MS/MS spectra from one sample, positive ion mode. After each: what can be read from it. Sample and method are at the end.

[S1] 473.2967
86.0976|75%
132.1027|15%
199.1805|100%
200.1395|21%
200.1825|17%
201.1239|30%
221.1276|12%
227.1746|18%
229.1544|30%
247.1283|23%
Ion C22H41N4O7+, likely [M+H]+ of C22H40N4O7; structure open. Elutes at 4.2 min.
Fragment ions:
229.1544 C11H21N2O3+
201.1239 C9H17N2O3+
200.1395 C9H18N3O2+
199.1805 C11H23N2O+
132.1027 C6H14NO2+
86.0976 C5H12N+

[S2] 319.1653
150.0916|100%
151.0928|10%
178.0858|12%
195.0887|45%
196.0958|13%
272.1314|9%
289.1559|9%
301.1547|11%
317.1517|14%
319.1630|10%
Ion formula C17H23N2O4+; adduct and structure open. Elutes at 4.2 min.
Fragment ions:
319.1630 C17H23N2O4+ (precursor)
301.1547 C17H21N2O3+ (loss of H2O)
289.1559 C16H21N2O3+ (loss of CH2O)
195.0887 C10H13NO3+•
150.0916 C9H12NO+

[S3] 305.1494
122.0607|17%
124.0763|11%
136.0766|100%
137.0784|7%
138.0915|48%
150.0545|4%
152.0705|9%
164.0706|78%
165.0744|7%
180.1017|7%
Ion formula C16H21N2O4+; adduct and structure open. Elutes at 4.3 min.
Fragment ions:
180.1017 C10H14NO2+
164.0706 C9H10NO2+
152.0705 C8H10NO2+
138.0915 C8H12NO+
136.0766 C8H10NO+
124.0763 C7H10NO+
122.0607 C7H8NO+

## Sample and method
Sample origin: Kyphosus vaigiensis
MS platform: maXis
Preparation in this study: Gut section extracts analysed by untargeted LC-MS/MS on a maXis qTOF instrument; extraction blanks included.
Treatment: Gracilaria diet
Material: gut (foregut or midgut)
Setting: farmed
Study: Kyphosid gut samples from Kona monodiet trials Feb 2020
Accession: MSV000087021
